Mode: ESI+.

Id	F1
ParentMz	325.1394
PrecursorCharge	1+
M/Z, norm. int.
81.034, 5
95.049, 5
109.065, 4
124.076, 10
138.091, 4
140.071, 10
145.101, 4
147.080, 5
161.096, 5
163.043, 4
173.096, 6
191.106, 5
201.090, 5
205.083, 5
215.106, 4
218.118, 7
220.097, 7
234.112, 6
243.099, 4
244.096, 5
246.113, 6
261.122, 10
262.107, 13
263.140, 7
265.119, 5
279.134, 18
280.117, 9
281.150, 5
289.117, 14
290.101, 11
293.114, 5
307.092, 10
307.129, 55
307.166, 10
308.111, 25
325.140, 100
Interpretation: Ion formula C15H21N2O6+; adduct and structure open. Eluted at 2.5 min.
Peaks: 81.034 C5H5O+ | 95.049 C6H7O+ | 109.065 C7H9O+ | 124.076 C7H10NO+ | 138.091 C8H12NO+ | 140.071 C7H10NO2+ | 145.101 C11H13+ | 147.080 C10H11O+ | 161.096 C11H13O+ | 173.096 C12H13O+ | 218.118 C13H16NO2+ | 220.097 C12H14NO3+ | 234.112 C13H16NO3+ (loss of C2H5NO3) | 244.096 C14H14NO3+ (loss of CH7NO3) | 246.113 C14H16NO3+ (loss of CH5NO3) | 262.107 C14H16NO4+ (loss of CH5NO2) | 263.140 C14H19N2O3+ (loss of CH2O3) | 265.119 C13H17N2O4+ (loss of C2H4O2) | 279.134 C14H19N2O4+ (loss of CH2O2) | 281.150 C14H21N2O4+ (loss of CO2) | 293.114 C14H17N2O5+ (loss of CH4O) | 307.129 C15H19N2O5+ (loss of H2O) | 325.140 C15H21N2O6+ precursor

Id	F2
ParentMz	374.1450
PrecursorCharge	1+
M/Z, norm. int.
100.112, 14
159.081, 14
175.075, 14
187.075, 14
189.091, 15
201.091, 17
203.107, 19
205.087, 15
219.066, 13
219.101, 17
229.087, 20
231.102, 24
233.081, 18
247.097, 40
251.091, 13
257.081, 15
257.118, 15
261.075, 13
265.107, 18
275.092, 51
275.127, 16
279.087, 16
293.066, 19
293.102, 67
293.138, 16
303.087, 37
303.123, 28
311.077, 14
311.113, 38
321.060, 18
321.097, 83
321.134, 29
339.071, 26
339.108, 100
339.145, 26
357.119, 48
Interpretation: Ion formula C16H24NO9+; adduct and structure open. Eluted at 2.5 min.
Peaks: 159.081 C11H11O+ | 175.075 C11H11O2+ | 187.075 C12H11O2+ | 189.091 C12H13O2+ | 201.091 C13H13O2+ | 203.107 C13H15O2+ | 205.087 C12H13O3+ | 219.101 C13H15O3+ | 229.087 C14H13O3+ | 231.102 C14H15O3+ | 233.081 C13H13O4+ | 247.097 C14H15O4+ | 251.091 C13H15O5+ | 257.081 C15H13O4+ | 265.107 C14H17O5+ | 275.092 C15H15O5+ (loss of CH9NO4) | 279.087 C14H15O6+ (loss of C2H9NO3) | 293.066 C14H13O7+ (loss of C2H11NO2) | 293.102 C15H17O6+ (loss of CH7NO3) | 303.087 C16H15O6+ (loss of H9NO3) | 311.077 C14H15O8+ (loss of C2H9NO) | 311.113 C15H19O7+ (loss of CH5NO2) | 321.097 C16H17O7+ (loss of 2 H2O + NH3) | 339.108 C16H19O8+ (loss of H2O + NH3) | 357.119 C16H21O9+ (loss of NH3)

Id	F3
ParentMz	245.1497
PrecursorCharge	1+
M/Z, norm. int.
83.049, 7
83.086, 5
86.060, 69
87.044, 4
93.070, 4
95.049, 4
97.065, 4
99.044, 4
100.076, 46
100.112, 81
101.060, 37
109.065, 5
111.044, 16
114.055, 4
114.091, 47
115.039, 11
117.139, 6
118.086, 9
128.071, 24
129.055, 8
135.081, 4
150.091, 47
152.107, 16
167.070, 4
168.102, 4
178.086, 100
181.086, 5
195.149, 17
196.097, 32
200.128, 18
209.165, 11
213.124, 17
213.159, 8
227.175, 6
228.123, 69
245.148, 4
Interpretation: Ion formula C11H21N2O4+; adduct and structure open. Eluted at 2.5 min.
Peaks: 83.049 C5H7O+ | 83.086 C6H11+ | 86.060 C4H8NO+ | 87.044 C4H7O2+ | 93.070 C7H9+ | 97.065 C6H9O+ | 100.076 C5H10NO+ | 100.112 C6H14N+ | 101.060 C5H9O2+ | 109.065 C7H9O+ | 111.044 C6H7O2+ | 114.091 C6H12NO+ | 115.039 C5H7O3+ | 117.139 C6H17N2+ | 118.086 C5H12NO2+ | 128.071 C6H10NO2+ | 129.055 C6H9O3+ | 135.081 C9H11O+ | 150.091 C9H12NO+ (loss of C2H9NO3) | 152.107 C9H14NO+ (loss of C2H7NO3) | 168.102 C9H14NO2+ (loss of C2H7NO2) | 178.086 C10H12NO2+ (loss of CH9NO2) | 181.086 C10H13O3+ (loss of CH8N2O) | 196.097 C10H14NO3+ (loss of CH7NO) | 200.128 C10H18NO3+ (loss of CH3NO) | 213.124 C10H17N2O3+ (loss of CH4O) | 228.123 C11H18NO4+ (loss of NH3) | 245.148 C11H21N2O4+ precursor

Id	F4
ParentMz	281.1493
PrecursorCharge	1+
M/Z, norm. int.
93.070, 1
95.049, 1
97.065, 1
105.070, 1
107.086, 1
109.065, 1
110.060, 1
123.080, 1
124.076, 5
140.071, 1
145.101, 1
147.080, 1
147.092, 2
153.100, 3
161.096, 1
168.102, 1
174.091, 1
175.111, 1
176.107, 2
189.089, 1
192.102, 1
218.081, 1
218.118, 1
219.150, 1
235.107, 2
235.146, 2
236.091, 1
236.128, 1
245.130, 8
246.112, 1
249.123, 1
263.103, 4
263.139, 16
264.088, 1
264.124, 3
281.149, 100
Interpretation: Ion formula C14H21N2O4+; adduct and structure open. Eluted at 2.5 min.
Peaks: 93.070 C7H9+ | 95.049 C6H7O+ | 97.065 C6H9O+ | 105.070 C8H9+ | 107.086 C8H11+ | 109.065 C7H9O+ | 110.060 C6H8NO+ | 123.080 C8H11O+ | 124.076 C7H10NO+ | 140.071 C7H10NO2+ | 145.101 C11H13+ | 147.080 C10H11O+ | 147.092 C9H11N2+ | 161.096 C11H13O+ | 168.102 C9H14NO2+ | 174.091 C11H12NO+ | 175.111 C12H15O+ | 176.107 C11H14NO+ | 192.102 C11H14NO2+ (loss of C3H7NO2) | 218.081 C12H12NO3+ (loss of C2H9NO) | 218.118 C13H16NO2+ (loss of CH5NO2) | 219.150 C13H19N2O+ (loss of CH2O3) | 235.107 C12H15N2O3+ (loss of C2H6O) | 236.091 C12H14NO4+ (loss of C2H7N) | 236.128 C13H18NO3+ (loss of CH3NO) | 246.112 C14H16NO3+ (loss of H2O + NH3) | 249.123 C13H17N2O3+ (loss of CH4O) | 263.139 C14H19N2O3+ (loss of H2O) | 264.124 C14H18NO4+ (loss of NH3) | 281.149 C14H21N2O4+ precursor

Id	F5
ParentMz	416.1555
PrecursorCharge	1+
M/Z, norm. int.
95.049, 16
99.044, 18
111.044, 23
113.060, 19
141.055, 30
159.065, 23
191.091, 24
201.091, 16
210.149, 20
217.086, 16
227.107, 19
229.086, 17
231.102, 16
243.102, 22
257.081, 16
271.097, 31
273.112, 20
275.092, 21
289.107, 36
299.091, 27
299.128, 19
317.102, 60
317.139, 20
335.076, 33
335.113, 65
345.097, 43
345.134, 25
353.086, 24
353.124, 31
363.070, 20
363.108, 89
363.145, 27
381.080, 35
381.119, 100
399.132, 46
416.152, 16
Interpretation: Ion formula C18H26NO10+; adduct and structure open. Eluted at 2.5 min.
Peaks: 95.049 C6H7O+ | 99.044 C5H7O2+ | 111.044 C6H7O2+ | 113.060 C6H9O2+ | 141.055 C7H9O3+ | 159.065 C7H11O4+ | 191.091 C8H15O5+ | 201.091 C13H13O2+ | 210.149 C12H20NO2+ | 217.086 C13H13O3+ | 227.107 C15H15O2+ | 231.102 C14H15O3+ | 243.102 C15H15O3+ | 257.081 C15H13O4+ | 271.097 C16H15O4+ | 273.112 C16H17O4+ | 275.092 C15H15O5+ | 289.107 C16H17O5+ | 299.091 C17H15O5+ | 317.102 C17H17O6+ (loss of CH9NO4) | 335.076 C16H15O8+ (loss of C2H11NO2) | 335.113 C17H19O7+ (loss of CH7NO3) | 345.097 C18H17O7+ (loss of H9NO3) | 353.086 C16H17O9+ (loss of C2H9NO) | 363.108 C18H19O8+ (loss of 2 H2O + NH3) | 381.119 C18H21O9+ (loss of H2O + NH3) | 416.152 C18H26NO10+ precursor

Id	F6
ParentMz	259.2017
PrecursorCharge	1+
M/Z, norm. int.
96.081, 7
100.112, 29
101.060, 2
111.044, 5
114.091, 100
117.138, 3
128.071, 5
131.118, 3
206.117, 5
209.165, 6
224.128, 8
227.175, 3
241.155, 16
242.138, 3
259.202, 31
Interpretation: C13H27N2O3+; most likely C13H26N2O3 as [M+H]+. No structure assigned. Eluted at 2.5 min.
Peaks: 96.081 C6H10N+ | 100.112 C6H14N+ | 111.044 C6H7O2+ | 114.091 C6H12NO+ | 128.071 C6H10NO2+ | 209.165 C12H21N2O+ (loss of CH6O2) | 259.202 C13H27N2O3+ precursor

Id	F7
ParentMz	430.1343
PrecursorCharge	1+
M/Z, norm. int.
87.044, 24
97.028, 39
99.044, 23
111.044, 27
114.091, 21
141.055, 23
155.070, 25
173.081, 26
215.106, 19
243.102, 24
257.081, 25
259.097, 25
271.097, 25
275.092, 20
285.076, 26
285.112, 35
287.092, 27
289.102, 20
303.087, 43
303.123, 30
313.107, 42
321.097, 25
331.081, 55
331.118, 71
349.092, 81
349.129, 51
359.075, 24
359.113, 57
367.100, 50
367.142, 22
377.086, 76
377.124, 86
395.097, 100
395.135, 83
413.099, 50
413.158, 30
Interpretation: Ion formula C18H24NO11+; adduct and structure open. Eluted at 2.5 min.
Peaks: 87.044 C4H7O2+ | 97.028 C5H5O2+ | 99.044 C5H7O2+ | 111.044 C6H7O2+ | 141.055 C7H9O3+ | 155.070 C8H11O3+ | 173.081 C8H13O4+ | 215.106 C14H15O2+ | 243.102 C15H15O3+ | 257.081 C15H13O4+ | 259.097 C15H15O4+ | 271.097 C16H15O4+ | 275.092 C15H15O5+ | 285.076 C16H13O5+ | 285.112 C17H17O4+ | 287.092 C16H15O5+ | 303.087 C16H15O6+ | 303.123 C17H19O5+ | 321.097 C16H17O7+ | 331.081 C17H15O7+ (loss of CH9NO4) | 349.092 C17H17O8+ (loss of CH7NO3) | 377.086 C18H17O9+ (loss of 2 H2O + NH3) | 395.097 C18H19O10+ (loss of H2O + NH3)

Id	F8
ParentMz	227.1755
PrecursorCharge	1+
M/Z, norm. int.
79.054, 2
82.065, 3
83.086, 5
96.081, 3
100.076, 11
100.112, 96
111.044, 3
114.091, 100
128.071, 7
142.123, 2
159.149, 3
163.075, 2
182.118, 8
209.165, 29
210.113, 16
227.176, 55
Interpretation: Ion formula C12H23N2O2+; adduct and structure open. Eluted at 2.6 min.
Peaks: 83.086 C6H11+ | 100.076 C5H10NO+ | 100.112 C6H14N+ | 114.091 C6H12NO+ | 128.071 C6H10NO2+ (loss of C6H13N) | 182.118 C10H16NO2+ (loss of C2H7N) | 209.165 C12H21N2O+ (loss of H2O) | 227.176 C12H23N2O2+ precursor

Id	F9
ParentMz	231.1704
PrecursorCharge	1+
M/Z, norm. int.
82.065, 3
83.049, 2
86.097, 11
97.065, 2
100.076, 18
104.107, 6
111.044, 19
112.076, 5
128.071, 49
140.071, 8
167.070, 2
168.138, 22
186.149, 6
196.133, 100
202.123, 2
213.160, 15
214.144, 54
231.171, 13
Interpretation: C11H23N2O3+; most likely C11H22N2O3 as [M+H]+. No structure assigned. Eluted at 2.6 min.
Chance of each structure for C11H22N2O3 [M+H]+: NC(=O)CCCCC(=O)NCCCCCO (in silico), p=0.14 | other, p=0.86
Peaks: 86.097 C5H12N+ | 100.076 C5H10NO+ | 104.107 C5H14NO+ | 111.044 C6H7O2+ | 112.076 C6H10NO+ | 128.071 C6H10NO2+ | 168.138 C10H18NO+ (loss of CH5NO2) | 186.149 C10H20NO2+ (loss of CH3NO) | 196.133 C11H18NO2+ (loss of H2O + NH3) | 213.160 C11H21N2O2+ (loss of H2O) | 214.144 C11H20NO3+ (loss of NH3) | 231.171 C11H23N2O3+ precursor

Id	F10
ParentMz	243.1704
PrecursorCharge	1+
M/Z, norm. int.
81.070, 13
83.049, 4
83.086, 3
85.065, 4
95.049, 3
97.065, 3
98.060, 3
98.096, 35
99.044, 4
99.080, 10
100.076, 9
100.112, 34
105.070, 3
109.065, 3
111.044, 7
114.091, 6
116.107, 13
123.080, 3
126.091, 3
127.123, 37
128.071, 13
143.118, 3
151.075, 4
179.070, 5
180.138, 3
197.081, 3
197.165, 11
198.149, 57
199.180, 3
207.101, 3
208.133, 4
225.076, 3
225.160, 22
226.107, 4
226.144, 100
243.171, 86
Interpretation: C12H23N2O3+; most likely C12H22N2O3 as [M+H]+. No structure assigned. Eluted at 2.6 min.
Peaks: 81.070 C6H9+ | 98.096 C6H12N+ | 99.044 C5H7O2+ | 99.080 C6H11O+ | 100.076 C5H10NO+ | 100.112 C6H14N+ | 111.044 C6H7O2+ | 114.091 C6H12NO+ | 116.107 C6H14NO+ | 127.123 C7H15N2+ | 128.071 C6H10NO2+ | 197.165 C11H21N2O+ (loss of CH2O2) | 198.149 C11H20NO2+ (loss of CH3NO) | 208.133 C12H18NO2+ (loss of H2O + NH3) | 225.160 C12H21N2O2+ (loss of H2O) | 226.144 C12H20NO3+ (loss of NH3) | 243.171 C12H23N2O3+ precursor

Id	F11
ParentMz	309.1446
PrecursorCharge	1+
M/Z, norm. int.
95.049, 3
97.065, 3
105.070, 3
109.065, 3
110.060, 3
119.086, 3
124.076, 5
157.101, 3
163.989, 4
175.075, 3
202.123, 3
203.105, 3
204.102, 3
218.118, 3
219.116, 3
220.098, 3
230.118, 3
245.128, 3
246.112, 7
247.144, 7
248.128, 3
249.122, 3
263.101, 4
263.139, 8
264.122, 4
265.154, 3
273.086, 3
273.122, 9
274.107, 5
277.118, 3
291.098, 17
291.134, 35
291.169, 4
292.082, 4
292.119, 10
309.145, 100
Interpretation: Ion formula C15H21N2O5+; adduct and structure open. Eluted at 2.6 min.
Peaks: 95.049 C6H7O+ | 97.065 C6H9O+ | 105.070 C8H9+ | 109.065 C7H9O+ | 110.060 C6H8NO+ | 119.086 C9H11+ | 124.076 C7H10NO+ | 157.101 C12H13+ | 175.075 C11H11O2+ | 202.123 C13H16NO+ | 204.102 C12H14NO2+ | 218.118 C13H16NO2+ (loss of C2H5NO3) | 230.118 C14H16NO2+ (loss of CH5NO3) | 245.128 C14H17N2O2+ (loss of CH2O2 + H2O) | 246.112 C14H16NO3+ (loss of CH5NO2) | 247.144 C14H19N2O2+ (loss of CH2O3) | 248.128 C14H18NO3+ (loss of CH3NO2) | 263.139 C14H19N2O3+ (loss of CH2O2) | 265.154 C14H21N2O3+ (loss of CO2) | 274.107 C15H16NO4+ (loss of H2O + NH3) | 277.118 C14H17N2O4+ (loss of CH4O) | 291.134 C15H19N2O4+ (loss of H2O) | 309.145 C15H21N2O5+ precursor

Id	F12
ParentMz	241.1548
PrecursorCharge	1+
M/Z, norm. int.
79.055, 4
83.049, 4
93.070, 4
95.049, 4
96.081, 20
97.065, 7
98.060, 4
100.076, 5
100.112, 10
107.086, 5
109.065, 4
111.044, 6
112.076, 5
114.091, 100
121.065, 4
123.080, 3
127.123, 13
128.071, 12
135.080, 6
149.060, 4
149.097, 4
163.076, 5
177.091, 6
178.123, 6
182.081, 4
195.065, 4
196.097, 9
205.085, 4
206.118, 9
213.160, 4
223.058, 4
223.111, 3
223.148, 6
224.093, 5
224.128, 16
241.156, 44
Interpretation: Ion formula C12H21N2O3+; adduct and structure open. Eluted at 2.6 min.
Peaks: 79.055 C6H7+ | 83.049 C5H7O+ | 93.070 C7H9+ | 95.049 C6H7O+ | 96.081 C6H10N+ | 97.065 C6H9O+ | 98.060 C5H8NO+ | 100.076 C5H10NO+ | 100.112 C6H14N+ | 107.086 C8H11+ | 109.065 C7H9O+ | 111.044 C6H7O2+ | 112.076 C6H10NO+ | 114.091 C6H12NO+ | 127.123 C7H15N2+ | 128.071 C6H10NO2+ | 135.080 C9H11O+ | 163.076 C10H11O2+ (loss of C2H10N2O) | 177.091 C11H13O2+ (loss of CH8N2O) | 178.123 C11H16NO+ (loss of CH5NO2) | 196.097 C10H14NO3+ (loss of C2H7N) | 206.118 C12H16NO2+ (loss of H2O + NH3) | 213.160 C11H21N2O2+ (loss of CO) | 224.128 C12H18NO3+ (loss of NH3) | 241.156 C12H21N2O3+ precursor

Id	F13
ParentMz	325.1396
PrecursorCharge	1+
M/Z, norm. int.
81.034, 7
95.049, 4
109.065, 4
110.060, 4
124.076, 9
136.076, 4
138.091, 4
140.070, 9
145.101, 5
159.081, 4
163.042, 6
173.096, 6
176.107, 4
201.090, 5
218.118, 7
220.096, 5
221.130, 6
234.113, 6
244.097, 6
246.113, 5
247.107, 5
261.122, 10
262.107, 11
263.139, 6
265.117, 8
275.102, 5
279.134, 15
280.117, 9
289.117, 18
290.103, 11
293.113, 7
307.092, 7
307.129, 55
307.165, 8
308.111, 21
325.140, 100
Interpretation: Ion formula C15H21N2O6+; adduct and structure open. Eluted at 2.6 min.
Peaks: 81.034 C5H5O+ | 95.049 C6H7O+ | 109.065 C7H9O+ | 110.060 C6H8NO+ | 124.076 C7H10NO+ | 136.076 C8H10NO+ | 138.091 C8H12NO+ | 140.070 C7H10NO2+ | 145.101 C11H13+ | 159.081 C11H11O+ | 173.096 C12H13O+ | 176.107 C11H14NO+ | 201.090 C13H13O2+ | 218.118 C13H16NO2+ | 220.096 C12H14NO3+ | 234.113 C13H16NO3+ (loss of C2H5NO3) | 244.097 C14H14NO3+ (loss of CH7NO3) | 246.113 C14H16NO3+ (loss of CH5NO3) | 262.107 C14H16NO4+ (loss of CH5NO2) | 263.139 C14H19N2O3+ (loss of CH2O3) | 275.102 C14H15N2O4+ (loss of CH6O2) | 279.134 C14H19N2O4+ (loss of CH2O2) | 290.103 C15H16NO5+ (loss of H2O + NH3) | 293.113 C14H17N2O5+ (loss of CH4O) | 307.129 C15H19N2O5+ (loss of H2O) | 325.140 C15H21N2O6+ precursor

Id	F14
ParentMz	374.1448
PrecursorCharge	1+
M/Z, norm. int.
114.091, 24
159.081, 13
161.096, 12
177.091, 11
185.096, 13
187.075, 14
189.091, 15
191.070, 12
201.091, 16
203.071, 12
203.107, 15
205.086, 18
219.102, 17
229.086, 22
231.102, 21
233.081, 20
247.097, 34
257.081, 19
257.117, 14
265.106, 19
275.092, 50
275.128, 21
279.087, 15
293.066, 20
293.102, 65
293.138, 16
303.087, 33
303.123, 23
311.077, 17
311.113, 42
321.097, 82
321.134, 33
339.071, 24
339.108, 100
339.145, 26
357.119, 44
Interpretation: Ion formula C16H24NO9+; adduct and structure open. Eluted at 2.6 min.
Peaks: 159.081 C11H11O+ | 161.096 C11H13O+ | 177.091 C11H13O2+ | 185.096 C13H13O+ | 187.075 C12H11O2+ | 189.091 C12H13O2+ | 191.070 C11H11O3+ | 201.091 C13H13O2+ | 203.071 C12H11O3+ | 203.107 C13H15O2+ | 205.086 C12H13O3+ | 219.102 C13H15O3+ | 229.086 C14H13O3+ | 231.102 C14H15O3+ | 233.081 C13H13O4+ | 247.097 C14H15O4+ | 257.081 C15H13O4+ | 265.106 C14H17O5+ | 275.092 C15H15O5+ (loss of CH9NO4) | 279.087 C14H15O6+ (loss of C2H9NO3) | 293.066 C14H13O7+ (loss of C2H11NO2) | 293.102 C15H17O6+ (loss of CH7NO3) | 303.087 C16H15O6+ (loss of H9NO3) | 311.077 C14H15O8+ (loss of C2H9NO) | 311.113 C15H19O7+ (loss of CH5NO2) | 321.097 C16H17O7+ (loss of 2 H2O + NH3) | 339.108 C16H19O8+ (loss of H2O + NH3) | 357.119 C16H21O9+ (loss of NH3)

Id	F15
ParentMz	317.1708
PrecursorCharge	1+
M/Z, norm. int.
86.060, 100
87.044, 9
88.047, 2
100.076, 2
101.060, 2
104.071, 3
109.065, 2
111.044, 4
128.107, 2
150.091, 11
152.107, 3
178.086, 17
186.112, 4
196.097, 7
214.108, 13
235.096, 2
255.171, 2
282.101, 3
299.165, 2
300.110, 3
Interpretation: C14H25N2O6+; most likely C14H24N2O6 as [M+H]+. No structure assigned. Eluted at 2.6 min.
Chance of each structure for C14H24N2O6 [M+H]+: 4-{5-[(3-carboxypropyl)carbamoyl]pentanamido}butanoic acid, O=C(O)CCCNC(=O)CCCCC(=O)NCCCC(=O)O, p=0.52 | other, p=0.48
Peaks: 86.060 C4H8NO+ | 87.044 C4H7O2+ | 111.044 C6H7O2+ | 150.091 C9H12NO+ | 196.097 C10H14NO3+ | 214.108 C10H16NO4+

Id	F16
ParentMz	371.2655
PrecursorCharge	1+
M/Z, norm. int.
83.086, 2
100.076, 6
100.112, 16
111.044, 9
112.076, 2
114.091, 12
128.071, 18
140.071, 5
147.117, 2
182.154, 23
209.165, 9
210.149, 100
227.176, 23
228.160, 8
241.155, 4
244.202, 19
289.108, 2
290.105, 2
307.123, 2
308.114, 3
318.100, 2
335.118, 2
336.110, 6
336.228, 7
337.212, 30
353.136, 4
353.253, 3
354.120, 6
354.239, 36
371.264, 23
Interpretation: Ion formula C18H35N4O4+; adduct and structure open. Eluted at 2.6 min.
Peaks: 100.076 C5H10NO+ | 100.112 C6H14N+ | 111.044 C6H7O2+ | 114.091 C6H12NO+ | 128.071 C6H10NO2+ | 140.071 C7H10NO2+ | 182.154 C11H20NO+ | 209.165 C12H21N2O+ | 210.149 C12H20NO2+ | 227.176 C12H23N2O2+ | 228.160 C12H22NO3+ | 244.202 C12H26N3O2+ | 336.228 C18H30N3O3+ (loss of H2O + NH3) | 354.239 C18H32N3O4+ (loss of NH3) | 371.264 C18H35N4O4+ precursor

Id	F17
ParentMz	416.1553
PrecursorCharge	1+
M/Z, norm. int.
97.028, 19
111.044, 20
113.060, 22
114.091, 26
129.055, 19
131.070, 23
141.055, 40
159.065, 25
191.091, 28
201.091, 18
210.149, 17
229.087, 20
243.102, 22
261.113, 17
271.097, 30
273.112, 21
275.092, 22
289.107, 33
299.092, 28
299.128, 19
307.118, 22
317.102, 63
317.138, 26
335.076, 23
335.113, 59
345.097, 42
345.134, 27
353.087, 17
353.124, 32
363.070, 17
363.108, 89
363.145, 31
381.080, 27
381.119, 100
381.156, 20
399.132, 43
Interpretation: Ion formula C18H26NO10+; adduct and structure open. Eluted at 2.6 min.
Peaks: 97.028 C5H5O2+ | 111.044 C6H7O2+ | 113.060 C6H9O2+ | 129.055 C6H9O3+ | 131.070 C6H11O3+ | 141.055 C7H9O3+ | 159.065 C7H11O4+ | 191.091 C8H15O5+ | 201.091 C13H13O2+ | 210.149 C12H20NO2+ | 243.102 C15H15O3+ | 261.113 C15H17O4+ | 271.097 C16H15O4+ | 273.112 C16H17O4+ | 275.092 C15H15O5+ | 289.107 C16H17O5+ | 299.092 C17H15O5+ | 307.118 C16H19O6+ | 317.102 C17H17O6+ (loss of CH9NO4) | 335.076 C16H15O8+ (loss of C2H11NO2) | 335.113 C17H19O7+ (loss of CH7NO3) | 345.097 C18H17O7+ (loss of H9NO3) | 353.087 C16H17O9+ (loss of C2H9NO) | 353.124 C17H21O8+ (loss of CH5NO2) | 363.108 C18H19O8+ (loss of 2 H2O + NH3) | 381.119 C18H21O9+ (loss of H2O + NH3)

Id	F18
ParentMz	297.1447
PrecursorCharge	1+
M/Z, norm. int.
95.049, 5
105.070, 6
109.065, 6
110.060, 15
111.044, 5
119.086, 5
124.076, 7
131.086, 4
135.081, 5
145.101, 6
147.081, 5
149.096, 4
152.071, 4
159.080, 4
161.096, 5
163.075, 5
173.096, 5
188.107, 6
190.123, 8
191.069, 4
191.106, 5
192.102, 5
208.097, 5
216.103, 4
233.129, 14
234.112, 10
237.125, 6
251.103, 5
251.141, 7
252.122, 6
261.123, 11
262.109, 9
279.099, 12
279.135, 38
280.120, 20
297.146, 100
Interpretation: Ion formula C14H21N2O5+; adduct and structure open. Eluted at 2.6 min.
Peaks: 95.049 C6H7O+ | 105.070 C8H9+ | 109.065 C7H9O+ | 110.060 C6H8NO+ | 111.044 C6H7O2+ | 119.086 C9H11+ | 124.076 C7H10NO+ | 131.086 C10H11+ | 135.081 C9H11O+ | 145.101 C11H13+ | 147.081 C10H11O+ | 149.096 C10H13O+ | 152.071 C8H10NO2+ | 159.080 C11H11O+ | 161.096 C11H13O+ | 163.075 C10H11O2+ | 173.096 C12H13O+ | 188.107 C12H14NO+ | 190.123 C12H16NO+ | 191.106 C12H15O2+ | 192.102 C11H14NO2+ | 208.097 C11H14NO3+ (loss of C3H7NO2) | 216.103 C13H14NO2+ (loss of CH7NO3) | 233.129 C13H17N2O2+ (loss of CH2O2 + H2O) | 234.112 C13H16NO3+ (loss of CH5NO2) | 251.103 C12H15N2O4+ (loss of C2H6O) | 261.123 C14H17N2O3+ (loss of 2 H2O) | 279.135 C14H19N2O4+ (loss of H2O) | 297.146 C14H21N2O5+ precursor

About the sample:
Source given for the study: environmental samples
MS platform: Q Exactive
Study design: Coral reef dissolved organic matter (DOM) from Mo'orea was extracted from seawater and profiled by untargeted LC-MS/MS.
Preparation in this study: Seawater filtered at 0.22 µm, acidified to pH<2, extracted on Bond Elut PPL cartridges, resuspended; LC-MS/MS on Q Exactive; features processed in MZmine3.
Material: seawater DOM (PPL extract)
Setting: coral reef, Mo'orea
Method: Q Exactive LC-MS/MS, PPL extract
Study: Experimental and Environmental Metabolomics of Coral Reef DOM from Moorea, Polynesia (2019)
